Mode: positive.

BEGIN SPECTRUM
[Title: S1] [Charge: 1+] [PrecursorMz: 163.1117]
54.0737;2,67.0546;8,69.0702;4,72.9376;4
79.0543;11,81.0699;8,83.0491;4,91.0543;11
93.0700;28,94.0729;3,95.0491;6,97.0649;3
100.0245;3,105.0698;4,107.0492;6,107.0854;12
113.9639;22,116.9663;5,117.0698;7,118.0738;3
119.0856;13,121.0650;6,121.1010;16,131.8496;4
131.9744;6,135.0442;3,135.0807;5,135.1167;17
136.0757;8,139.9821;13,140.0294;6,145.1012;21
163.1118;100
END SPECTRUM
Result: Ion formula C11H15O+; adduct and structure open. (p = 1.00). Elutes at 3.5 min.
Assigned peaks: 163.1118 C11H15O+ (precursor) | 145.1012 C11H13+ (H2O lost) | 135.1167 C10H15+ (CO lost) | 135.0807 C9H11O+ (C2H4 lost) | 121.1010 C9H13+ (C2H2O lost) | 121.0650 C8H9O+ (C3H6 lost) | 119.0856 C9H11+ (C2H4O lost) | 117.0698 C9H9+ (C2H6O lost) | 107.0854 C8H11+ (C3H4O lost) | 107.0492 C7H7O+ (C4H8 lost) | 105.0698 C8H9+ (C3H6O lost) | 97.0649 C6H9O+ (C5H6 lost) | 95.0491 C6H7O+ (C5H8 lost) | 93.0700 C7H9+ (C4H6O lost) | 91.0543 C7H7+ (C4H8O lost) | 83.0491 C5H7O+ (C6H8 lost) | 81.0699 C6H9+ (C5H6O lost) | 79.0543 C6H7+ (C5H8O lost) | 69.0702 C5H9+ (C6H6O lost) | 67.0546 C5H7+ (C6H8O lost)

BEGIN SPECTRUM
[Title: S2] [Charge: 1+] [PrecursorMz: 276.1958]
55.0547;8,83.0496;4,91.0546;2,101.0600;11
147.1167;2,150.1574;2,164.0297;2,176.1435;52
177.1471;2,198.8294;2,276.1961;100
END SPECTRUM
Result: Ion formula C17H26NO2+; adduct and structure open. (p = 0.99). Elutes at 3.5 min.
Assigned peaks: 276.1961 C17H26NO2+ (precursor) | 176.1435 C12H18N+ | 101.0600 C5H9O2+ | 91.0546 C7H7+ | 83.0496 C5H7O+ | 55.0547 C4H7+

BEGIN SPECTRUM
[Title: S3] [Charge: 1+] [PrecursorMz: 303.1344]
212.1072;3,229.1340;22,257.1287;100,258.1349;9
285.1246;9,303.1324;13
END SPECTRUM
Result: C16H19N2O4+; most likely C16H18N2O4 as [M+H]+. No structure assigned. (p = 0.92). Elutes at 3.5 min.
Assigned peaks: 303.1324 C16H19N2O4+ (precursor) | 285.1246 C16H17N2O3+ (H2O lost) | 257.1287 C15H17N2O2+ (CH2O2 lost) | 229.1340 C14H17N2O+ (C2H2O3 lost)
Structure candidates for C16H18N2O4 [M+H]+, most likely first: C=CC1=C(C)C(=CC2=C(C)C(CCC(=O)O)C(=O)N2)NC1=O, p=10% | CCC1=C(C)C(=O)NC1=CC1=NC(=O)C(CCC(=O)O)=C1C (in silico), p=7% | something else, p=83%

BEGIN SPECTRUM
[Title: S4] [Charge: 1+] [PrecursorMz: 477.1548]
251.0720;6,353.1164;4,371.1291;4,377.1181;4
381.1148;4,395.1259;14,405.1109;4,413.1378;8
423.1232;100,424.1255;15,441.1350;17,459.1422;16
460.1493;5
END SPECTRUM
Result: C27H25O8+; most likely C27H24O8 as [M+H]+. No structure assigned. (p = 0.90). Elutes at 3.6 min.
Assigned peaks: 441.1350 C27H21O6+ (2 H2O lost) | 423.1232 C27H19O5+ (3 H2O lost) | 413.1378 C26H21O5+ (CH2O2 + H2O lost) | 371.1291 C24H19O4+

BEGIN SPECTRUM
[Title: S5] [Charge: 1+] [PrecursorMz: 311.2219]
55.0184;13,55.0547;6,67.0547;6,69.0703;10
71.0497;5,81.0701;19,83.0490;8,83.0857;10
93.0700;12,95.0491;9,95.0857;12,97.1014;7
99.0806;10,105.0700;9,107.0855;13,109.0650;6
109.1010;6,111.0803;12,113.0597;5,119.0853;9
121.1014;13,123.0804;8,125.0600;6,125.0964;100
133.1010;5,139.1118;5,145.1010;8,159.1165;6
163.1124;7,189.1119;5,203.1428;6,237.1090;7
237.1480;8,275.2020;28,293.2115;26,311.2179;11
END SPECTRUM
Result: Ion formula C18H31O4+; adduct and structure open. (p = 1.00). Elutes at 3.6 min.
Assigned peaks: 293.2115 C18H29O3+ (H2O lost) | 237.1480 C14H21O3+ (C4H10O lost) | 189.1119 C9H17O4+ | 163.1124 C11H15O+ | 159.1165 C12H15+ | 145.1010 C11H13+ | 139.1118 C9H15O+ | 133.1010 C10H13+ | 125.0964 C8H13O+ | 125.0600 C7H9O2+ | 123.0804 C8H11O+ | 121.1014 C9H13+ | 119.0853 C9H11+ | 113.0597 C6H9O2+ | 111.0803 C7H11O+ | 109.1010 C8H13+ | 109.0650 C7H9O+ | 107.0855 C8H11+ | 105.0700 C8H9+ | 99.0806 C6H11O+ | 97.1014 C7H13+ | 95.0857 C7H11+ | 95.0491 C6H7O+ | 93.0700 C7H9+ | 83.0857 C6H11+ | 83.0490 C5H7O+ | 81.0701 C6H9+ | 71.0497 C4H7O+ | 69.0703 C5H9+ | 67.0547 C5H7+ | 55.0547 C4H7+ | 55.0184 C3H3O+

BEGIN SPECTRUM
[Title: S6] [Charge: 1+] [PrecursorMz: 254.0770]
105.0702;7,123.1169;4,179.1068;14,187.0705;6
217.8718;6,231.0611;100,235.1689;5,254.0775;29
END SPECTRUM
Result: Unknown. Elutes at 3.6 min.

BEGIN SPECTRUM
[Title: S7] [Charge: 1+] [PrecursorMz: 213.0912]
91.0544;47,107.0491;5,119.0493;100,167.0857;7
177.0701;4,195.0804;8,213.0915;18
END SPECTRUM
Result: Ion formula C14H13O2+; adduct and structure open. Class: Stilbenes. (p = 1.00). Elutes at 3.6 min.
Assigned peaks: 213.0915 C14H13O2+ (precursor) | 195.0804 C14H11O+ (H2O lost) | 177.0701 C14H9+ (2 H2O lost) | 167.0857 C13H11+ (CH2O2 lost) | 119.0493 C8H7O+ (C6H6O lost) | 107.0491 C7H7O+ | 91.0544 C7H7+

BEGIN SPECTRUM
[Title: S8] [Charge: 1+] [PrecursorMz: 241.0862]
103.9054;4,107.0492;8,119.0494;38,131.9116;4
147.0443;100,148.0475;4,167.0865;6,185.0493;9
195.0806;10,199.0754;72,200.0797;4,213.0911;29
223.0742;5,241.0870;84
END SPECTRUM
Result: C15H13O3+; most likely C15H12O3 as [M+H]+. No structure assigned. (p = 0.79). Elutes at 3.6 min.
Assigned peaks: 241.0870 C15H13O3+ (precursor) | 213.0911 C14H13O2+ (CO lost) | 199.0754 C13H11O2+ (C2H2O lost) | 195.0806 C14H11O+ (CH2O2 lost) | 167.0865 C13H11+ (C2H2O3 lost) | 147.0443 C9H7O2+ (C6H6O lost) | 119.0494 C8H7O+ | 107.0492 C7H7O+
Structure candidates for C15H12O3 [M+H]+, most likely first: 2,3-bis(4-hydroxyphenyl)prop-2-enal, O=CC(=Cc1ccc(O)cc1)c1ccc(O)cc1, p=6% | 3,3-bis(4-hydroxyphenyl)prop-2-enal, O=CC=C(c1ccc(O)cc1)c1ccc(O)cc1, p=3% | 3-(4-hydroxyphenyl)-1H-isochromen-7-ol, Oc1ccc(C2=Cc3ccc(O)cc3CO2)cc1, p=3% | something else, p=88%

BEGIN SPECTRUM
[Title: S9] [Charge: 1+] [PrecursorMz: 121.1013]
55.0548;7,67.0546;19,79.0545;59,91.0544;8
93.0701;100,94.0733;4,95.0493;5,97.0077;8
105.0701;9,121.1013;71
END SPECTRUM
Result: Ion formula C9H13+; adduct and structure open. (p = 1.00). Elutes at 3.7 min.
Assigned peaks: 121.1013 C9H13+ (precursor) | 105.0701 C8H9+ (CH4 lost) | 93.0701 C7H9+ (C2H4 lost) | 91.0544 C7H7+ (C2H6 lost) | 79.0545 C6H7+ (C3H6 lost) | 67.0546 C5H7+ (C4H6 lost) | 55.0548 C4H7+ (C5H6 lost)

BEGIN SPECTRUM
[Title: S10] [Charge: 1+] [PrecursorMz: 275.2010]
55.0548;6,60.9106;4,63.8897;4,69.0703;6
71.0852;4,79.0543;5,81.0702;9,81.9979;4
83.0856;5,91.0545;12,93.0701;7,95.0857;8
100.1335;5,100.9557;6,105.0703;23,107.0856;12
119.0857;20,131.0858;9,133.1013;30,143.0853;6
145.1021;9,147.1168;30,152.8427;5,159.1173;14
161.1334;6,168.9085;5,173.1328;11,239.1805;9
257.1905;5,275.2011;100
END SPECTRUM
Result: Ion formula C18H27O2+; adduct and structure open. (p = 1.00). Elutes at 3.9 min.
Assigned peaks: 275.2011 C18H27O2+ (precursor) | 257.1905 C18H25O+ (H2O lost) | 239.1805 C18H23+ (2 H2O lost) | 173.1328 C13H17+ | 161.1334 C12H17+ | 159.1173 C12H15+ | 147.1168 C11H15+ | 145.1021 C11H13+ | 143.0853 C11H11+ | 133.1013 C10H13+ | 131.0858 C10H11+ | 119.0857 C9H11+ | 107.0856 C8H11+ | 105.0703 C8H9+ | 95.0857 C7H11+ | 93.0701 C7H9+ | 91.0545 C7H7+ | 83.0856 C6H11+ | 81.0702 C6H9+ | 79.0543 C6H7+ | 71.0852 C5H11+ | 69.0703 C5H9+ | 55.0548 C4H7+

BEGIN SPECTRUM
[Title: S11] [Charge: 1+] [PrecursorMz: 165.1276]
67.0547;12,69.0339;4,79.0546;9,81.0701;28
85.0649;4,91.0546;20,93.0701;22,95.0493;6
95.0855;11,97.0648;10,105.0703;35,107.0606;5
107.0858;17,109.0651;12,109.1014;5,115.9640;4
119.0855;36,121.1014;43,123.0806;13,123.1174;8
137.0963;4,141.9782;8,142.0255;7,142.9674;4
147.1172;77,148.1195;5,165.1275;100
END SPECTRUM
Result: Ion formula C11H17O+; adduct and structure open. Class: Organooxygen compounds. (p = 1.00). Elutes at 4.0 min.
Assigned peaks: 165.1275 C11H17O+ (precursor) | 147.1172 C11H15+ (H2O lost) | 137.0963 C9H13O+ (C2H4 lost) | 123.1174 C9H15+ (C2H2O lost) | 123.0806 C8H11O+ (C3H6 lost) | 121.1014 C9H13+ (C2H4O lost) | 119.0855 C9H11+ (C2H6O lost) | 109.1014 C8H13+ (C3H4O lost) | 109.0651 C7H9O+ (C4H8 lost) | 107.0858 C8H11+ (C3H6O lost) | 105.0703 C8H9+ (C3H8O lost) | 97.0648 C6H9O+ (C5H8 lost) | 95.0855 C7H11+ (C4H6O lost) | 95.0493 C6H7O+ (C5H10 lost) | 93.0701 C7H9+ (C4H8O lost) | 91.0546 C7H7+ (C4H10O lost) | 85.0649 C5H9O+ (C6H8 lost) | 81.0701 C6H9+ (C5H8O lost) | 79.0546 C6H7+ (C5H10O lost) | 69.0339 C4H5O+ (C7H12 lost) | 67.0547 C5H7+ (C6H10O lost)

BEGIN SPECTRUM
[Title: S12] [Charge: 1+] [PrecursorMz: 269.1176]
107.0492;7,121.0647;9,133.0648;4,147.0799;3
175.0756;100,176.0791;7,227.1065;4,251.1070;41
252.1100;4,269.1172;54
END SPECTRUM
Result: Ion formula C17H17O3+; adduct and structure open. (p = 1.00). Elutes at 4.0 min.
Assigned peaks: 269.1172 C17H17O3+ (precursor) | 251.1070 C17H15O2+ (H2O lost) | 227.1065 C15H15O2+ (C2H2O lost) | 175.0756 C11H11O2+ (C6H6O lost) | 133.0648 C9H9O+ | 121.0647 C8H9O+ | 107.0492 C7H7O+

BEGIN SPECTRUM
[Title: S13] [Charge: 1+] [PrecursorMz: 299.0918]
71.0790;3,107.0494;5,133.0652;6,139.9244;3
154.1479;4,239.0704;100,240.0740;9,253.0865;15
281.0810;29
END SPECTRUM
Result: Ion formula C17H15O5+; adduct and structure open. (p = 1.00). Elutes at 4.2 min.
Assigned peaks: 281.0810 C17H13O4+ (H2O lost) | 253.0865 C16H13O3+ (CH2O2 lost) | 239.0704 C15H11O3+ (C2H4O2 lost) | 133.0652 C9H9O+ | 107.0494 C7H7O+

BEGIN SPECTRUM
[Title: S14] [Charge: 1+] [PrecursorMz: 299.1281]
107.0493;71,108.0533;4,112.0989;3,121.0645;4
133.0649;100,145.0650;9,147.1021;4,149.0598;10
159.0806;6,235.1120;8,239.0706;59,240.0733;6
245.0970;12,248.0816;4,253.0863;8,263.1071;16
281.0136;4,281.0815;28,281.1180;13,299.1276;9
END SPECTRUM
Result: Formula C18H18O4, ion [M+H]+. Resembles Enterolactone (O=C1OCC(Cc2cccc(O)c2)C1Cc1cccc(O)c1) but not peak for peak; possibly an isomer. Belongs to Furanoid lignans. Elutes at 4.2 min.
Assigned peaks: 299.1276 C18H19O4+ (precursor) | 281.1180 C18H17O3+ (H2O lost) | 263.1071 C18H15O2+ (2 H2O lost) | 245.0970 C18H13O+ (3 H2O lost) | 235.1120 C17H15O+ (CH2O2 + H2O lost) | 159.0806 C11H11O+ | 149.0598 C9H9O2+ | 145.0650 C10H9O+ | 133.0649 C9H9O+ | 121.0645 C8H9O+ | 107.0493 C7H7O+

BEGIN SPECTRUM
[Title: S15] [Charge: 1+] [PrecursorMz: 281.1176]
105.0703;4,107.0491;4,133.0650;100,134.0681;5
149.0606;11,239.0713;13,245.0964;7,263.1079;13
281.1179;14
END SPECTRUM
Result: Ion formula C18H17O3+; adduct and structure open. (p = 0.98). Elutes at 4.2 min.
Assigned peaks: 281.1179 C18H17O3+ (precursor) | 245.0964 C18H13O+ (2 H2O lost) | 239.0713 C15H11O3+ (C3H6 lost) | 149.0606 C9H9O2+ | 133.0650 C9H9O+ | 107.0491 C7H7O+
Structure candidates for C18H18O4 [M+H-H2O]+, most likely first: Enterolactone, O=C1OCC(Cc2cccc(O)c2)C1Cc1cccc(O)c1, p=30% | something else, p=70%

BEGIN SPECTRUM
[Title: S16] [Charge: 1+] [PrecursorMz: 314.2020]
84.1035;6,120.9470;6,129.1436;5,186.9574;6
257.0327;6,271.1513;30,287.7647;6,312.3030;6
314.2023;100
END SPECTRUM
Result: No annotation. Elutes at 4.3 min.

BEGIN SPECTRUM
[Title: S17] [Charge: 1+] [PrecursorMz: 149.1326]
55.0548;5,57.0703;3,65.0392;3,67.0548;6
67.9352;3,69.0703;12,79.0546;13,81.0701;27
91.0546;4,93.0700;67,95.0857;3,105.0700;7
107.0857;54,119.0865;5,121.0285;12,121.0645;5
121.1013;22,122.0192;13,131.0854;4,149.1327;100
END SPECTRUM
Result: Ion formula C11H17+; adduct and structure open. (p = 1.00). Elutes at 4.4 min.
Assigned peaks: 149.1327 C11H17+ (precursor) | 121.1013 C9H13+ (C2H4 lost) | 119.0865 C9H11+ (C2H6 lost) | 107.0857 C8H11+ (C3H6 lost) | 105.0700 C8H9+ (C3H8 lost) | 95.0857 C7H11+ (C4H6 lost) | 93.0700 C7H9+ (C4H8 lost) | 91.0546 C7H7+ (C4H10 lost) | 81.0701 C6H9+ (C5H8 lost) | 79.0546 C6H7+ (C5H10 lost) | 69.0703 C5H9+ (C6H8 lost) | 67.0548 C5H7+ (C6H10 lost) | 65.0392 C5H5+ (C6H12 lost) | 57.0703 C4H9+ (C7H8 lost) | 55.0548 C4H7+ (C7H10 lost)

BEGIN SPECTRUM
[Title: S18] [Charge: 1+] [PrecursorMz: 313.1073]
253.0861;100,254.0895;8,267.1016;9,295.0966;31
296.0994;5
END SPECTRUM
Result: Ion formula C18H17O5+; adduct and structure open. (p = 1.00). Elutes at 4.4 min.
Assigned peaks: 295.0966 C18H15O4+ (H2O lost) | 267.1016 C17H15O3+ (CH2O2 lost) | 253.0861 C16H13O3+ (C2H4O2 lost)

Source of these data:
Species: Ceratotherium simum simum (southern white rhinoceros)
Instrument: Q Exactive
Sex: female
Health: healthy
Setting: zoo
Method: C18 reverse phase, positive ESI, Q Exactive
Material: feces
Latitude and longitude as deposited: 32.88 N, 117.23 W
Extract: methanol-water (1:1)
Dataset: SD Zoo - Rhino fecal samples 2019
MassIVE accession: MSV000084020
